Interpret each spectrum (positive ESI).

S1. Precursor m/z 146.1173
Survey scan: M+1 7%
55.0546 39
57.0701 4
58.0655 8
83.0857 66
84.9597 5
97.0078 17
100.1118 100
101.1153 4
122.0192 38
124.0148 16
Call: The ion is C7H16NO2+. Likely class: Carboxylic acids and derivatives. Confidence 1.00. Eluted at 6.5 min. Collision energy 40.
Peaks: 100.1118: C6H14N+ (loss of CH2O2); 83.0857: C6H11+ (loss of CH5NO2); 58.0655: C3H8N+ (loss of C4H8O2); 57.0701: C4H9+ (loss of C3H7NO2); 55.0546: C4H7+ (loss of C3H9NO2)

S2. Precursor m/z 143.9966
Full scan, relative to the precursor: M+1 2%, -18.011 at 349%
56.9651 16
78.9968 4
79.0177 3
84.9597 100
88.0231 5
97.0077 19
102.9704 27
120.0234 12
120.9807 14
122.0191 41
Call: Not annotated. Eluted at 6.8 min. Collision energy 40.

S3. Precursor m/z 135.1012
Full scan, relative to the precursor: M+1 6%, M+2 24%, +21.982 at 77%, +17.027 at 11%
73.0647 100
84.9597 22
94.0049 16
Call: The ion is C6H15O3+. Likely class: Organooxygen compounds. Confidence 1.00. Eluted at 6.9 min. Collision energy 40.
Ranked candidates for C6H14O3 [M+H]+: 2-(2-Ethoxyethoxy)ethanol, CCOCCOCCO, p=0.11; none of these, p=0.89
Peaks: 73.0647: C4H9O+ (loss of C2H6O2)

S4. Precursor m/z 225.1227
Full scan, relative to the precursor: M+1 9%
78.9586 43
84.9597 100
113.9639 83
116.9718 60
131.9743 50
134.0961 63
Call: Unknown. Eluted at 6.9 min. Collision energy 40.

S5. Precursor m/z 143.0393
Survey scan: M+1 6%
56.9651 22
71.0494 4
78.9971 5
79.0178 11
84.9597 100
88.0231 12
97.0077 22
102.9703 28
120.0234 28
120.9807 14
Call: No annotation. Eluted at 7.0 min. Collision energy 40.

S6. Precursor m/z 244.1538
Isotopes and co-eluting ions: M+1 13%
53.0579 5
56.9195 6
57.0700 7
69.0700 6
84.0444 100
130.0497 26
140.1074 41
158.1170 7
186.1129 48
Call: The ion is C12H22NO4+. Confidence 0.99. Eluted at 7.1 min. Collision energy 40.
Peaks: 186.1129: C9H16NO3+ (loss of C3H6O); 158.1170: C8H16NO2+ (loss of C4H6O2); 140.1074: C8H14NO+; 130.0497: C5H8NO3+; 84.0444: C4H6NO+; 69.0700: C5H9+; 57.0700: C4H9+

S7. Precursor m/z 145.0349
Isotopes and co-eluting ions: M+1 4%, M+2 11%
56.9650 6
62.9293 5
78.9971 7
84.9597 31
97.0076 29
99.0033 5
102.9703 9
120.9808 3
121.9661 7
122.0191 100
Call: No confident match or formula. Eluted at 7.1 min. Collision energy 40.

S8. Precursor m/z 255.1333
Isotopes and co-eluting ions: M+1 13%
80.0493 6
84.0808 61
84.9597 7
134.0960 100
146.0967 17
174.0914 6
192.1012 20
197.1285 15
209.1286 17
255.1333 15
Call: Ion C12H19N2O4+, likely [M+H]+ of C12H18N2O4; structure open. Confidence 0.98. Eluted at 7.4 min. Collision energy 40.
Ranked candidates for C12H18N2O4 [M+H]+: NC(CCCCn1cccc1C(=O)CO)C(=O)O (in silico), p=0.17; none of these, p=0.83
Peaks: 255.1333: precursor; 209.1286: C11H17N2O2+ (loss of CH2O2); 197.1285: C10H17N2O2+ (loss of C2H2O2); 192.1012: C11H14NO2+ (loss of CH5NO2); 174.0914: C11H12NO+ (loss of CH7NO3); 146.0967: C10H12N+; 134.0960: C9H12N+; 84.0808: C5H10N+; 80.0493: C5H6N+

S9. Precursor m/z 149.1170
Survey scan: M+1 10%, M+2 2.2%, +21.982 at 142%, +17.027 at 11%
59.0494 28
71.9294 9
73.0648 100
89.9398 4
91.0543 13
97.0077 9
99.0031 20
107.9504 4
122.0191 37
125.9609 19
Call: Ion C7H17O3+, likely [M+H]+ of C7H16O3; structure open. Likely class: Organooxygen compounds. Confidence 0.92. Eluted at 7.7 min. Collision energy 40.
Peaks: 73.0648: C4H9O+ (loss of C3H8O2); 59.0494: C3H7O+ (loss of C4H10O2)

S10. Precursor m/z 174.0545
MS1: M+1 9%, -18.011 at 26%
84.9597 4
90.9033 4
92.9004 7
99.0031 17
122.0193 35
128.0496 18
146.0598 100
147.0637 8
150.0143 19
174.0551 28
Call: Ion C10H8NO2+, likely [M+H]+ of C10H7NO2; structure open. Confidence 0.95. Eluted at 7.8 min. Collision energy 40.
Ranked candidates for C10H7NO2 [M+H]+: 2-quinolinecarboxylic acid, O=C(O)c1ccc2ccccc2n1, p=0.47; none of these, p=0.53
Peaks: 174.0551: precursor; 146.0598: C9H8NO+ (loss of CO); 128.0496: C9H6N+ (loss of CH2O2)

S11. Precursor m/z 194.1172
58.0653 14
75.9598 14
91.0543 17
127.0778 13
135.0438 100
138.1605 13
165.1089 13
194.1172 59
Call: The ion is C11H16NO2+. Confidence 0.98. Eluted at 7.9 min. Collision energy 40.
Ranked candidates for C11H15NO2 [M+H]+: pentyl pyridine-4-carboxylate, CCCCCOC(=O)c1ccncc1, p=0.11; 1,3-Benzodioxolylbutanamine, CCC(N)Cc1ccc2c(c1)OCO2, p=0.05; none of these, p=0.84
Peaks: 194.1172: precursor; 135.0438: C8H7O2+ (loss of C3H9N); 91.0543: C7H7+; 58.0653: C3H8N+

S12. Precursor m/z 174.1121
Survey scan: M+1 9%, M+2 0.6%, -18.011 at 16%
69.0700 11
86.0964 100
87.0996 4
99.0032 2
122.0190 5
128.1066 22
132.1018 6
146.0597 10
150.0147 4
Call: Ion C8H16NO3+, likely [M+H]+ of C8H15NO3; structure open. Likely class: Carboxylic acids and derivatives. Confidence 0.98. Eluted at 8.1 min. Collision energy 40.
Ranked candidates for C8H15NO3 [M+H]+: N-acetyl-l-leucine, CC(=O)NC(CC(C)C)C(=O)O, p=0.19; N-Acetyl-allo-isoleucine, CCC(C)C(NC(C)=O)C(=O)O, p=0.12; N-acetyl-d-norleucine, CCCCC(NC(C)=O)C(=O)O, p=0.10; none of these, p=0.59
Peaks: 132.1018: C6H14NO2+ (loss of C2H2O); 128.1066: C7H14NO+ (loss of CH2O2); 86.0964: C5H12N+ (loss of C3H4O3); 69.0700: C5H9+

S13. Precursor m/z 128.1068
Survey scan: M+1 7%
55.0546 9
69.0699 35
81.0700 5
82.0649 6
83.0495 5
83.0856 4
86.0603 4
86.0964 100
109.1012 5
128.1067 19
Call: The ion is C7H14NO+. Confidence 1.00. Eluted at 8.1 min. Collision energy 40.
Peaks: 128.1067: precursor; 86.0964: C5H12N+ (loss of C2H2O); 86.0603: C4H8NO+ (loss of C3H6); 83.0856: C6H11+ (loss of CH3NO); 83.0495: C5H7O+ (loss of C2H7N); 82.0649: C5H8N+ (loss of C2H6O); 81.0700: C6H9+ (loss of CH5NO); 69.0699: C5H9+ (loss of C2H5NO); 55.0546: C4H7+ (loss of C3H7NO)

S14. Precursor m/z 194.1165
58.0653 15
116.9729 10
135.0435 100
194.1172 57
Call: The ion is C11H16NO2+. Confidence 0.99. Eluted at 8.1 min. Collision energy 40.
Ranked candidates: (3-carboxyphenyl)methyl-trimethylazanium, C[N+](C)(C)Cc1cccc(C(=O)O)c1 as [M]+, p=0.35; (4-carboxyphenyl)methyl-trimethylazanium, C[N+](C)(C)Cc1ccc(C(=O)O)cc1 as [M]+, p=0.21; 1,3-Benzodioxolylbutanamine, CCC(N)Cc1ccc2c(c1)OCO2 as [M+H]+, p=0.05; none of these, p=0.39
Peaks: 194.1172: precursor; 135.0435: C8H7O2+ (loss of C3H9N); 58.0653: C3H8N+

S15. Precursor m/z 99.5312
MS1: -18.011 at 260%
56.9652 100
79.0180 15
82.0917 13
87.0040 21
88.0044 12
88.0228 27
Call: Unknown. Eluted at 8.6 min. Collision energy 40.

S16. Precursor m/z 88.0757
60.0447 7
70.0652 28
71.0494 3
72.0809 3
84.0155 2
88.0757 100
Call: Ion C4H10NO+, likely [M+H]+ of C4H9NO; structure open. Confidence 0.81. Eluted at 9.6 min. Collision energy 40.
Peaks: 88.0757: precursor; 71.0494: C4H7O+ (loss of NH3); 70.0652: C4H8N+ (loss of H2O); 60.0447: C2H6NO+ (loss of C2H4)

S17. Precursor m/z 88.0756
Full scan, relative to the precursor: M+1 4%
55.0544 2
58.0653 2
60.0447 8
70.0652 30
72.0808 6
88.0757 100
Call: Ion C4H10NO+, likely [M+H]+ of C4H9NO; structure open. Confidence 0.81. Eluted at 9.9 min. Collision energy 40.
Peaks: 88.0757: precursor; 70.0652: C4H8N+ (loss of H2O); 60.0447: C2H6NO+ (loss of C2H4); 58.0653: C3H8N+ (loss of CH2O)

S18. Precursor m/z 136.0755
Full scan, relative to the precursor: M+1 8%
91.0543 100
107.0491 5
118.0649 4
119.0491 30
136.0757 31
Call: The ion is C8H10NO+. May be an in-source fragment. Confidence 1.00. Eluted at 10.0 min. Collision energy 40.
Peaks: 136.0757: precursor; 119.0491: C8H7O+ (loss of NH3); 107.0491: C7H7O+ (loss of CH3N); 91.0543: C7H7+ (loss of CH3NO)

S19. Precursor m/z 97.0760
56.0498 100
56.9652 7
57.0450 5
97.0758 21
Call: The ion is C5H9N2+. Likely class: Azoles. Confidence 1.00. Eluted at 10.4 min. Collision energy 40.
Peaks: 97.0758: precursor; 57.0450: C2H5N2+ (loss of C3H4); 56.0498: C3H6N+ (loss of C2H3N)

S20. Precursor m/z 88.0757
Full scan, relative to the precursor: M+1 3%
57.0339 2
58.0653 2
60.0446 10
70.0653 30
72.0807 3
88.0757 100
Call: Ion C4H10NO+, likely [M+H]+ of C4H9NO; structure open. Confidence 0.81. Eluted at 10.4 min. Collision energy 40.
Peaks: 88.0757: precursor; 70.0653: C4H8N+ (loss of H2O); 60.0446: C2H6NO+ (loss of C2H4); 58.0653: C3H8N+ (loss of CH2O); 57.0339: C3H5O+ (loss of CH5N)

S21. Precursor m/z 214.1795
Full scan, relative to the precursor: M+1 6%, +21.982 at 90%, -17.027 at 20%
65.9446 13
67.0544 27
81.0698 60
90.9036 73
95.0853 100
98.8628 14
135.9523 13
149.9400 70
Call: The ion is C12H24NO2+. Confidence 1.00. Eluted at 10.5 min. Collision energy 40.
Peaks: 95.0853: C7H11+; 81.0698: C6H9+; 67.0544: C5H7+

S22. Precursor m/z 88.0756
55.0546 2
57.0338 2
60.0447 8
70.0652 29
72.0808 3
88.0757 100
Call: Ion C4H10NO+, likely [M+H]+ of C4H9NO; structure open. Confidence 0.81. Eluted at 10.6 min. Collision energy 40.
Peaks: 88.0757: precursor; 70.0652: C4H8N+ (loss of H2O); 60.0447: C2H6NO+ (loss of C2H4); 57.0338: C3H5O+ (loss of CH5N)

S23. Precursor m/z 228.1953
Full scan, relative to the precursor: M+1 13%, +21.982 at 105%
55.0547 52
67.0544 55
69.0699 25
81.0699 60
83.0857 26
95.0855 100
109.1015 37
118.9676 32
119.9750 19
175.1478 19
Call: The ion is C13H26NO2+. Confidence 1.00. Eluted at 11.0 min. Collision energy 40.
Peaks: 175.1478: C13H19+ (loss of 2 H2O + NH3); 109.1015: C8H13+; 95.0855: C7H11+; 83.0857: C6H11+; 81.0699: C6H9+; 69.0699: C5H9+; 67.0544: C5H7+; 55.0547: C4H7+

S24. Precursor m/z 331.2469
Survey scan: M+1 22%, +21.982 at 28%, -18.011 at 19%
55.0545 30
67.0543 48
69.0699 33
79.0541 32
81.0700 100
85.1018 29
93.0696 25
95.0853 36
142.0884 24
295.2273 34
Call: Ion C18H35O5+, likely [M+H]+ of C18H34O5; structure open. Confidence 0.91. Eluted at 11.1 min. Collision energy 40.
Peaks: 295.2273: C18H31O3+ (loss of 2 H2O); 95.0853: C7H11+; 93.0696: C7H9+; 85.1018: C6H13+; 81.0700: C6H9+; 79.0541: C6H7+; 69.0699: C5H9+; 67.0543: C5H7+; 55.0545: C4H7+

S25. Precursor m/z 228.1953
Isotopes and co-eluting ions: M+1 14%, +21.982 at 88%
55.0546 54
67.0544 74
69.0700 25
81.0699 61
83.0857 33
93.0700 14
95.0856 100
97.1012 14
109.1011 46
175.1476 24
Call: The ion is C13H26NO2+. Confidence 1.00. Eluted at 11.2 min. Collision energy 40.
Peaks: 175.1476: C13H19+ (loss of 2 H2O + NH3); 109.1011: C8H13+; 97.1012: C7H13+; 95.0856: C7H11+; 93.0700: C7H9+; 83.0857: C6H11+; 81.0699: C6H9+; 69.0700: C5H9+; 67.0544: C5H7+; 55.0546: C4H7+

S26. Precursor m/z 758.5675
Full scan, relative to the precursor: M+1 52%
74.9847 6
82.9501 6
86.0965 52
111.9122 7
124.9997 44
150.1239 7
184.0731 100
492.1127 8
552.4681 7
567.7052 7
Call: Fragments are those of a phosphatidylcholine. Mass fits PC 34:2, C42H80NO8P, as [M+H]+. Eluted at 11.2 min. Collision energy 40.
Peaks: 184.0731: C5H15NO4P+; 124.9997: C2H6O4P+; 86.0965: C5H12N+

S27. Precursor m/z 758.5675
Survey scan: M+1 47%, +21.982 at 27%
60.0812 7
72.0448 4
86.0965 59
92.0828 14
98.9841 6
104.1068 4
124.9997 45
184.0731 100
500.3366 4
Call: Lipid: PC 34:2 (C42H80NO8P, [M+H]+). Sum composition; the individual chains are not resolved. Eluted at 11.5 min. Collision energy 40.
Peaks: 184.0731: C5H15NO4P+; 124.9997: C2H6O4P+; 104.1068: C5H14NO+; 98.9841: H4O4P+; 86.0965: C5H12N+; 72.0448: C3H6NO+; 60.0812: C3H10N+

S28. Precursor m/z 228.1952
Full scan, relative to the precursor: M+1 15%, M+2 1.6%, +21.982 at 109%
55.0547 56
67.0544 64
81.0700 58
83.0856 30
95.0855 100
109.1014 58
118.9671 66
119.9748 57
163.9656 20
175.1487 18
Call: The ion is C13H26NO2+. Confidence 0.99. Eluted at 11.6 min. Collision energy 40.
Peaks: 175.1487: C13H19+ (loss of 2 H2O + NH3); 109.1014: C8H13+; 95.0855: C7H11+; 83.0856: C6H11+; 81.0700: C6H9+; 67.0544: C5H7+; 55.0547: C4H7+

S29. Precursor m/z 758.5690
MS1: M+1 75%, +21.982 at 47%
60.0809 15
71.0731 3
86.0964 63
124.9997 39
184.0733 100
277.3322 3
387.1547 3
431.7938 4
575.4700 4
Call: [M+H]+ of PC 34:2, C42H80NO8P (rule-based lipid annotation). Eluted at 11.7 min. Collision energy 40.
Peaks: 184.0733: C5H15NO4P+; 124.9997: C2H6O4P+; 86.0964: C5H12N+; 60.0809: C3H10N+

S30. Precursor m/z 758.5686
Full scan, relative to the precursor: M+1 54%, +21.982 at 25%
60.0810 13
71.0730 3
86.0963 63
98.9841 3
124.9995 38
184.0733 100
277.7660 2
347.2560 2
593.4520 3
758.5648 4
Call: Lipid: PC 34:2 (C42H80NO8P, [M+H]+). Eluted at 11.9 min. Collision energy 40.
Peaks: 758.5648: precursor; 184.0733: C5H15NO4P+; 124.9995: C2H6O4P+; 86.0963: C5H12N+; 60.0810: C3H10N+

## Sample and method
Sample origin: Canis lupus familiaris
MS platform: Thermo Q Exactive Orbitrap
Material: serum
Sample metadata: chromatography: Reversed phase; ACE Excel 2 C18-PFP (100 x 2.1mm, 2um)
Study: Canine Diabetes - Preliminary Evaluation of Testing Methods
